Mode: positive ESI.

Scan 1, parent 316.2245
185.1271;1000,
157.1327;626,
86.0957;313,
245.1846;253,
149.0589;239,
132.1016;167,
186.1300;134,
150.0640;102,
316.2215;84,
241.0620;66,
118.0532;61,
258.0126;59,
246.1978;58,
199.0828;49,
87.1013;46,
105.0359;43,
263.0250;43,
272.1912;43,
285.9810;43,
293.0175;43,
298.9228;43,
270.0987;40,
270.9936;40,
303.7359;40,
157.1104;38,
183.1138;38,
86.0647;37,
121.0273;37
C15H30N3O4+; most likely C15H29N3O4 as [M+H]+. No structure assigned. Retention time: 2.6 min.
Peaks:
86.0957: C5H12N+
132.1016: C6H14NO2+
157.1327: C8H17N2O+
185.1271: C9H17N2O2+
245.1846: C12H25N2O3+
316.2215: C15H30N3O4+ precursor
Structure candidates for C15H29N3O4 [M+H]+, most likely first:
Ala-Leu-Leu, CC(C)CC(NC(=O)C(CC(C)C)NC(=O)C(C)N)C(=O)O 7%
Ala-Ile-Leu, CCC(C)C(NC(=O)C(C)N)C(=O)NC(CC(C)C)C(=O)O 4%
Ala-Ile-Ile, CCC(C)C(NC(=O)C(NC(=O)C(C)N)C(C)CC)C(=O)O 4%
Ala-Leu-Ile, CCC(C)C(NC(=O)C(CC(C)C)NC(=O)C(C)N)C(=O)O 4%
not listed 81%

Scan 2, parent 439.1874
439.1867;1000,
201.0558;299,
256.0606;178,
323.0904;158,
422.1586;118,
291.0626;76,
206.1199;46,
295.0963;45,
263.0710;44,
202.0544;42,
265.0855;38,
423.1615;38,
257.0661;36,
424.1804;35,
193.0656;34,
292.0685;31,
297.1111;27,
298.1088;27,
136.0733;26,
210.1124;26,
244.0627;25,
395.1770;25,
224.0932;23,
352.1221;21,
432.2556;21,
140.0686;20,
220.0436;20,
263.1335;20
The ion is C24H27N2O6+. Retention time: 2.7 min.
Peaks:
193.0656: C14H9O+
201.0558: C12H9O3+
206.1199: C12H16NO2+
210.1124: C11H16NO3+
224.0932: C11H14NO4+
244.0627: C13H10NO4+
256.0606: C14H10NO4+
263.0710: C17H11O3+
265.0855: C17H13O3+
291.0626: C13H11N2O6+
295.0963: C18H15O4+
298.1088: C17H16NO4+
323.0904: C19H15O5+
422.1586: C24H24NO6+
439.1867: C24H27N2O6+ precursor

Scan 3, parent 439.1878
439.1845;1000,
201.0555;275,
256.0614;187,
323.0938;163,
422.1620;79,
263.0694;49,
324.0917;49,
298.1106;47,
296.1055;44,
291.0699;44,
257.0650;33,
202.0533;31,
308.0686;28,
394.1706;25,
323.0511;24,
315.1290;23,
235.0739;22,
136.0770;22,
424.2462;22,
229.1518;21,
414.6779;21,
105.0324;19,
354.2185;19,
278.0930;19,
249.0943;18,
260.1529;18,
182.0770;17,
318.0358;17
The ion is C24H27N2O6+. Retention time: 2.7 min.
Peaks:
105.0324: C7H5O+
136.0770: C8H10NO+
201.0555: C12H9O3+
256.0614: C14H10NO4+
298.1106: C17H16NO4+
323.0938: C19H15O5+
422.1620: C24H24NO6+
439.1845: C24H27N2O6+ precursor

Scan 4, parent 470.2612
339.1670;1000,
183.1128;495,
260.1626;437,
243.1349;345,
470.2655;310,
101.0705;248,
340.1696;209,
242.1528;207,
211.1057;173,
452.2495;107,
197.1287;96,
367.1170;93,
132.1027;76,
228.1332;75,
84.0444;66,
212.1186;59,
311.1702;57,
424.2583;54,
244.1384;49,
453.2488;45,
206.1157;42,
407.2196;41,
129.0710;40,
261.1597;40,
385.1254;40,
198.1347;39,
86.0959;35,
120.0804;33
C21H36N5O7+; most likely C21H35N5O7 as [M+H]+. No structure assigned. Likely class: Polypeptides. Retention time: 2.8 min.
Peaks:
84.0444: C4H6NO+
101.0705: C4H9N2O+
129.0710: C10H9+
132.1027: C6H14NO2+
183.1128: C9H15N2O2+
197.1287: C10H17N2O2+
212.1186: C13H14N3+
243.1349: C11H19N2O4+
261.1597: C15H21N2O2+
311.1702: C14H23N4O4+
339.1670: C15H23N4O5+
424.2583: C20H34N5O5+
452.2495: C21H34N5O6+
470.2655: C21H36N5O7+ precursor
Structure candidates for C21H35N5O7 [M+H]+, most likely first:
CC(C)CC(NC(=O)C(CCC(N)=O)NC(=O)C(NC(=O)C1CCC(=O)N1)C(C)C)C(=O)O (in silico) 12%
CCC(C)C(NC(=O)C(CCC(N)=O)NC(=O)C(NC(=O)C1CCC(=O)N1)C(C)C)C(=O)O (in silico) 7%
not listed 81%

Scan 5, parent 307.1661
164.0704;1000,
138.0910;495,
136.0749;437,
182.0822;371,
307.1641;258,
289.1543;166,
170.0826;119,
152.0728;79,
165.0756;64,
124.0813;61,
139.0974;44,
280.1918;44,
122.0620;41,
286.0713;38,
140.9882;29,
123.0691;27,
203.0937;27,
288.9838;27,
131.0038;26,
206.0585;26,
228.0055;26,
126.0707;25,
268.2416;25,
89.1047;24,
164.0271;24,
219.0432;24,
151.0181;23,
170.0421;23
The ion is C16H23N2O4+. Retention time: 2.8 min.
Peaks:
136.0749: C8H10NO+
138.0910: C8H12NO+
164.0704: C9H10NO2+
170.0826: C8H12NO3+
182.0822: C9H12NO3+
289.1543: C16H21N2O3+
307.1641: C16H23N2O4+ precursor

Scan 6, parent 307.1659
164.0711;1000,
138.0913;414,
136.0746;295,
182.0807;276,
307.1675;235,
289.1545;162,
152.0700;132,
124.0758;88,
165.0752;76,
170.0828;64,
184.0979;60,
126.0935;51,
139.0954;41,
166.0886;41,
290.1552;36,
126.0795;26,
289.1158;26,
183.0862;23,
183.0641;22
The ion is C16H23N2O4+. Retention time: 2.8 min.
Peaks:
124.0758: C7H10NO+
136.0746: C8H10NO+
138.0913: C8H12NO+
152.0700: C8H10NO2+
164.0711: C9H10NO2+
170.0828: C8H12NO3+
182.0807: C9H12NO3+
184.0979: C9H14NO3+
289.1545: C16H21N2O3+
307.1675: C16H23N2O4+ precursor

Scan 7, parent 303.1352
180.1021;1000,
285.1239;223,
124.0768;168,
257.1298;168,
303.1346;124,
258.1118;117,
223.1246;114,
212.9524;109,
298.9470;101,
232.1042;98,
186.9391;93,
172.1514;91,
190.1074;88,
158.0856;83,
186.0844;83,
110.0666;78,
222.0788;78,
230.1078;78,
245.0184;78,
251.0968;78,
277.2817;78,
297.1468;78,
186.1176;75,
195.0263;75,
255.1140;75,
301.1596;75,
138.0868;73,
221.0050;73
Tentative composition C16H19N2O4+. Retention time: 3.0 min.
Peaks:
124.0768: C7H10NO+
180.1021: C10H14NO2+
223.1246: C15H15N2+
255.1140: C15H15N2O2+
257.1298: C15H17N2O2+
258.1118: C15H16NO3+
285.1239: C16H17N2O3+
303.1346: C16H19N2O4+ precursor

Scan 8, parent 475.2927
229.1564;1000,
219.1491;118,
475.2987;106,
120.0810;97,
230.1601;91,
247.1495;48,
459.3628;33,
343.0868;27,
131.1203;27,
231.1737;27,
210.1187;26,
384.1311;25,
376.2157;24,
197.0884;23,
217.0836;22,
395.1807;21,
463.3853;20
C25H39N4O5+; most likely C25H38N4O5 as [M+H]+. No structure assigned. Retention time: 3.1 min.
Peaks:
120.0810: C8H10N+
219.1491: C13H19N2O+
229.1564: C11H21N2O3+
247.1495: C19H19+
Structure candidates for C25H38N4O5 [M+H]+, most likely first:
CCC(C)C(NC(=O)C1CCCN1C(=O)C(Cc1ccccc1)NC(=O)C(N)C(C)C)C(=O)O (in silico) 12%
CC(C)CC(NC(=O)C1CCCN1C(=O)C(Cc1ccccc1)NC(=O)C(N)C(C)C)C(=O)O (in silico) 5%
not listed 83%

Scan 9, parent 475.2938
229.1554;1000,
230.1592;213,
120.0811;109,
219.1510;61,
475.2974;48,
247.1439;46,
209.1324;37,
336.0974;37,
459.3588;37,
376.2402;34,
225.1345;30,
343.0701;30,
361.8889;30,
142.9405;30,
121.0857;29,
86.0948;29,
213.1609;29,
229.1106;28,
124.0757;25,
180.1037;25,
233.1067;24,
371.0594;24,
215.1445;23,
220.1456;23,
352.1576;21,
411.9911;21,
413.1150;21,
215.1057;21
C25H39N4O5+; most likely C25H38N4O5 as [M+H]+. No structure assigned. Retention time: 3.2 min.
Peaks:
120.0811: C8H10N+
219.1510: C13H19N2O+
229.1554: C11H21N2O3+
247.1439: C14H19N2O2+
475.2974: C25H39N4O5+ precursor
Structure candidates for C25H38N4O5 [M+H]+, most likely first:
CCC(C)C(NC(=O)C1CCCN1C(=O)C(Cc1ccccc1)NC(=O)C(N)C(C)C)C(=O)O (in silico) 12%
CC(C)CC(NC(=O)C1CCCN1C(=O)C(Cc1ccccc1)NC(=O)C(N)C(C)C)C(=O)O (in silico) 5%
not listed 83%

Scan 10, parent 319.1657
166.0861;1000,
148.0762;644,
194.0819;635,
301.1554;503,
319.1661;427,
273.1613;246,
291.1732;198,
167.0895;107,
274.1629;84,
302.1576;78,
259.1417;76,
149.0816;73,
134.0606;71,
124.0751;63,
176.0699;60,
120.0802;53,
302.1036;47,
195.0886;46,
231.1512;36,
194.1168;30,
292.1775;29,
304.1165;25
C17H23N2O4+; most likely C17H22N2O4 as [M+H]+. No structure assigned. Retention time: 3.2 min.
Peaks:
120.0802: C8H10N+
124.0751: C7H10NO+
134.0606: C8H8NO+
148.0762: C9H10NO+
166.0861: C9H12NO2+
176.0699: C10H10NO2+
194.0819: C10H12NO3+
273.1613: C16H21N2O2+
291.1732: C16H23N2O3+
301.1554: C17H21N2O3+
319.1661: C17H23N2O4+ precursor

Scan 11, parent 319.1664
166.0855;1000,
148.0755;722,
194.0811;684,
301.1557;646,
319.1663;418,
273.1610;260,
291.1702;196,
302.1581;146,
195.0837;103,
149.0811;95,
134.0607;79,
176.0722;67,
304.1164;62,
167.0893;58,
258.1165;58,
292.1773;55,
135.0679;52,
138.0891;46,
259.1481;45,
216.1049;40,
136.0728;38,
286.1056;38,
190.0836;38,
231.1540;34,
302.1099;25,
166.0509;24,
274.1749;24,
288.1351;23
C17H23N2O4+; most likely C17H22N2O4 as [M+H]+. No structure assigned. Retention time: 3.2 min.
Peaks:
134.0607: C8H8NO+
148.0755: C9H10NO+
166.0855: C9H12NO2+
176.0722: C10H10NO2+
194.0811: C10H12NO3+
273.1610: C16H21N2O2+
291.1702: C16H23N2O3+
301.1557: C17H21N2O3+
319.1663: C17H23N2O4+ precursor

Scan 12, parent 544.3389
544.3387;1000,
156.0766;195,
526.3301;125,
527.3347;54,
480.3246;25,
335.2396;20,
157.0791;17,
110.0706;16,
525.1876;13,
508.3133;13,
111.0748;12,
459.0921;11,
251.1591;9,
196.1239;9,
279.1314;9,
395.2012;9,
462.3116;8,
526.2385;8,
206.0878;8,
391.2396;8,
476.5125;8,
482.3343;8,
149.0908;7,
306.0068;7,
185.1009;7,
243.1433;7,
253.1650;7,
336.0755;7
C30H46N3O6+; most likely C30H45N3O6 as [M+H]+. No structure assigned. Likely class: Steroids and steroid derivatives. Retention time: 3.4 min.
Peaks:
110.0706: C5H8N3+
156.0766: C6H10N3O2+
251.1591: C10H23N2O5+
335.2396: C24H31O+
462.3116: C29H40N3O2+
480.3246: C29H42N3O3+
508.3133: C30H42N3O4+
526.3301: C30H44N3O5+
544.3387: C30H46N3O6+ precursor
Structure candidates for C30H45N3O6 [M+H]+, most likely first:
CC(CCC(=O)NC(Cc1cnc[nH]1)C(=O)O)C1CCC2C3C(O)C(=O)C4CC(O)CCC4(C)C3CCC12C (in silico) 11%
CC(CCC(=O)NC(Cc1cnc[nH]1)C(=O)O)C1CCC2C3C(=O)CC4CC(O)CCC4(C)C3CC(O)C12C (in silico) 3%
not listed 86%

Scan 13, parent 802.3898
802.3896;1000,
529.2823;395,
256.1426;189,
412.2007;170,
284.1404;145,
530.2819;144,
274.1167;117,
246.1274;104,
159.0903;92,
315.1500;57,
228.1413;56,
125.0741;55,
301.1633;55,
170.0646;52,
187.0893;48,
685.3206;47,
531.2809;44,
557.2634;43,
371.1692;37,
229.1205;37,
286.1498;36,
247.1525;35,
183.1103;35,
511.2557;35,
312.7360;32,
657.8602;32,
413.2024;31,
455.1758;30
C40H52N9O9+; most likely C40H51N9O9 as [M+H]+. No structure assigned. Likely class: Carboxylic acids and derivatives. Retention time: 3.5 min.

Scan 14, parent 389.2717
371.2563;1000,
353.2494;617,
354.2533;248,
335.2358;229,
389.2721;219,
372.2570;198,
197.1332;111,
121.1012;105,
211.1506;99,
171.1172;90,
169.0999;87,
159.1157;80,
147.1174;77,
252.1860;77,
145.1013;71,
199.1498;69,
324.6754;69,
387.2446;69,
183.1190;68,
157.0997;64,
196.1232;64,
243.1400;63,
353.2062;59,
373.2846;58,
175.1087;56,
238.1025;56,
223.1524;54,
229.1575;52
The ion is C24H37O4+. Retention time: 3.6 min.
Peaks:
121.1012: C9H13+
145.1013: C11H13+
147.1174: C11H15+
159.1157: C12H15+
169.0999: C13H13+
171.1172: C13H15+
183.1190: C14H15+
197.1332: C15H17+
199.1498: C15H19+
211.1506: C16H19+
229.1575: C16H21O+
243.1400: C16H19O2+
335.2358: C24H31O+
353.2494: C24H33O2+
371.2563: C24H35O3+
389.2721: C24H37O4+ precursor

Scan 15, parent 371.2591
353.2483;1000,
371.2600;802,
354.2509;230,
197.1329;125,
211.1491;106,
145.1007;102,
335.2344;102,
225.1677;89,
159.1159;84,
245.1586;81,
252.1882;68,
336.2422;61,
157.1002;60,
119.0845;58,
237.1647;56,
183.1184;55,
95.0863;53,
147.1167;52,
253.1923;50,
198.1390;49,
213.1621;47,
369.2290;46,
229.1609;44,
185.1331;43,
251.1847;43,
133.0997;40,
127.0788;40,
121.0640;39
The ion is C24H35O3+. Retention time: 3.6 min.
Peaks:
95.0863: C7H11+
119.0845: C9H11+
145.1007: C11H13+
147.1167: C11H15+
157.1002: C12H13+
159.1159: C12H15+
183.1184: C14H15+
185.1331: C14H17+
197.1329: C15H17+
211.1491: C16H19+
213.1621: C16H21+
229.1609: C16H21O+
237.1647: C18H21+
335.2344: C24H31O+
353.2483: C24H33O2+
371.2600: C24H35O3+ precursor

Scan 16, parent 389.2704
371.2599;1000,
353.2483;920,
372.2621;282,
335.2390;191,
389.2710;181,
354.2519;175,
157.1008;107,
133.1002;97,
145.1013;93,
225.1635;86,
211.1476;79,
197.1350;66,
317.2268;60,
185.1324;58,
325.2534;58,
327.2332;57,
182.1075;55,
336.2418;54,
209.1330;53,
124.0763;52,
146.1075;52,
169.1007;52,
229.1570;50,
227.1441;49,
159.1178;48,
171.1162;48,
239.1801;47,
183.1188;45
The ion is C24H37O4+. Retention time: 3.6 min.
Peaks:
133.1002: C10H13+
145.1013: C11H13+
157.1008: C12H13+
159.1178: C12H15+
169.1007: C13H13+
171.1162: C13H15+
183.1188: C14H15+
185.1324: C14H17+
197.1350: C15H17+
209.1330: C16H17+
211.1476: C16H19+
225.1635: C17H21+
227.1441: C16H19O+
229.1570: C16H21O+
239.1801: C18H23+
317.2268: C24H29+
325.2534: C23H33O+
327.2332: C22H31O2+
335.2390: C24H31O+
353.2483: C24H33O2+
371.2599: C24H35O3+
389.2710: C24H37O4+ precursor

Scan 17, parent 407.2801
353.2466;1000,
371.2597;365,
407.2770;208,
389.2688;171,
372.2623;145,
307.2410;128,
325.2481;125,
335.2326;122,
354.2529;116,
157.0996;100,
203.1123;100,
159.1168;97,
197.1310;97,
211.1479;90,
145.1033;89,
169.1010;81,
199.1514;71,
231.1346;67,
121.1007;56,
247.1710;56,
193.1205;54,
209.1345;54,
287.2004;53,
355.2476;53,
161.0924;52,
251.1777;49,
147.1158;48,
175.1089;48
The ion is C24H39O5+. Likely class: Steroids and steroid derivatives. Retention time: 3.6 min.
Peaks:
121.1007: C9H13+
147.1158: C11H15+
159.1168: C12H15+
169.1010: C13H13+
197.1310: C15H17+
209.1345: C16H17+
211.1479: C16H19+
247.1710: C16H23O2+
287.2004: C19H27O2+
307.2410: C23H31+
353.2466: C24H33O2+
355.2476: C20H35O5+
371.2597: C24H35O3+
389.2688: C24H37O4+
407.2770: C24H39O5+ precursor

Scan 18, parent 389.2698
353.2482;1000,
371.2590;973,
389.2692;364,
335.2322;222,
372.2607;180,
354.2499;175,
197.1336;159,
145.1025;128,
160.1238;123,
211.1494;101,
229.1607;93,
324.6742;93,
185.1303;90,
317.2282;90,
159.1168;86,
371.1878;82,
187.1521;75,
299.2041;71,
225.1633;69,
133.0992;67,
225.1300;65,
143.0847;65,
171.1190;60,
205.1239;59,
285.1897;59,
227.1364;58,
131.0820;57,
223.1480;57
The ion is C24H37O4+. Retention time: 3.6 min.
Peaks:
143.0847: C11H11+
145.1025: C11H13+
159.1168: C12H15+
171.1190: C13H15+
197.1336: C15H17+
205.1239: C13H17O2+
211.1494: C16H19+
225.1633: C17H21+
229.1607: C16H21O+
299.2041: C20H27O2+
317.2282: C24H29+
353.2482: C24H33O2+
371.2590: C24H35O3+
389.2692: C24H37O4+ precursor

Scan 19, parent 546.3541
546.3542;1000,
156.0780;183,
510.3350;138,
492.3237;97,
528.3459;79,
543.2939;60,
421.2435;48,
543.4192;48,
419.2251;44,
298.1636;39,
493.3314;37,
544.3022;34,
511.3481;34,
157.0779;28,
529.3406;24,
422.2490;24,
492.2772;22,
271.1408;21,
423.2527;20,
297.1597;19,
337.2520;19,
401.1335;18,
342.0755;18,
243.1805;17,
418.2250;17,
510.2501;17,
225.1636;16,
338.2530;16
The ion is C30H48N3O6+. Likely class: Steroids and steroid derivatives. Retention time: 3.7 min.
Peaks:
156.0780: C6H10N3O2+
157.0779: C10H9N2+
225.1636: C17H21+
297.1597: C18H21N2O2+
298.1636: C15H24NO5+
338.2530: C16H36NO6+
418.2250: C23H32NO6+
492.3237: C30H42N3O3+
510.3350: C30H44N3O4+
528.3459: C30H46N3O5+
546.3542: C30H48N3O6+ precursor

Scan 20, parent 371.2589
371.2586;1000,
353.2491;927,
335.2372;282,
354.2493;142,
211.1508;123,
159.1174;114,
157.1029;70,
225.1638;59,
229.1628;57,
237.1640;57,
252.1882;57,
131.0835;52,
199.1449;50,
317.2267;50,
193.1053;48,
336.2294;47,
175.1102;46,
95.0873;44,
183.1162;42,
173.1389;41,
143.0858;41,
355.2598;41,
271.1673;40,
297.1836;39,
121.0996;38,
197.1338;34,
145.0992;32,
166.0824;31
The ion is C24H35O3+. Retention time: 3.8 min.
Peaks:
95.0873: C7H11+
143.0858: C11H11+
157.1029: C12H13+
159.1174: C12H15+
183.1162: C14H15+
211.1508: C16H19+
225.1638: C17H21+
237.1640: C18H21+
271.1673: C18H23O2+
297.1836: C20H25O2+
317.2267: C24H29+
335.2372: C24H31O+
353.2491: C24H33O2+
371.2586: C24H35O3+ precursor

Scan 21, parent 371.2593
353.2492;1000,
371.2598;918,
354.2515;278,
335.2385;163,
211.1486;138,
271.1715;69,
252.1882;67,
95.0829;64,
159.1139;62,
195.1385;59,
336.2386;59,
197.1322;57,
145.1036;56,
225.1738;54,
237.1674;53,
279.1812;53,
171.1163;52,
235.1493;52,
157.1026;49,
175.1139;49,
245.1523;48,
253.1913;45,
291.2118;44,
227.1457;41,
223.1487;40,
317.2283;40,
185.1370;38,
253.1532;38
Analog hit: cholic acid | CC(CCC(=O)O)C1CCC2C3C(O)CC4CC(O)CCC4(C)C3CC(O)C12C | [M+H-2H2O]+ | delta -2.0157 | -H2. That gives C24H35O3+. The formula is firmer than the structure. Retention time: 3.9 min.
Peaks:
157.1026: C12H13+
171.1163: C13H15+
197.1322: C15H17+
211.1486: C16H19+
223.1487: C17H19+
227.1457: C16H19O+
245.1523: C16H21O2+
271.1715: C18H23O2+
317.2283: C24H29+
335.2385: C24H31O+
353.2492: C24H33O2+
371.2598: C24H35O3+ precursor

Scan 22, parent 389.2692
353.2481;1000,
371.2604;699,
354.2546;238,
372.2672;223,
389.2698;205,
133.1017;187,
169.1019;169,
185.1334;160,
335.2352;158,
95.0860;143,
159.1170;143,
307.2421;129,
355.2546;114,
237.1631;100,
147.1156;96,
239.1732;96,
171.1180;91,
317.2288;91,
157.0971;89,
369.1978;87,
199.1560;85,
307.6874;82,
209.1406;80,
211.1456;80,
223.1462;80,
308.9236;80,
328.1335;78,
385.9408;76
The ion is C24H37O4+. Likely class: Steroids and steroid derivatives. Retention time: 3.9 min.
Peaks:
95.0860: C7H11+
133.1017: C10H13+
147.1156: C11H15+
159.1170: C12H15+
169.1019: C13H13+
171.1180: C13H15+
185.1334: C14H17+
307.2421: C23H31+
317.2288: C24H29+
335.2352: C24H31O+
353.2481: C24H33O2+
371.2604: C24H35O3+
389.2698: C24H37O4+ precursor

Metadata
Source: Homo sapiens
Acquired on: impact
Preparation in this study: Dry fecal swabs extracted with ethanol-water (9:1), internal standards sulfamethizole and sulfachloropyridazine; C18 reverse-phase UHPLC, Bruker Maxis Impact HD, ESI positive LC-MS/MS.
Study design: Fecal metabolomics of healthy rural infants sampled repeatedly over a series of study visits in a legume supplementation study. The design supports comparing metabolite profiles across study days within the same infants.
Material: feces
Method: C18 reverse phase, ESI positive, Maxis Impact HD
Clinical group: healthy
Time: day 2
Extract: ethanol-water (9:1)
Dataset: Malawi Legume Study
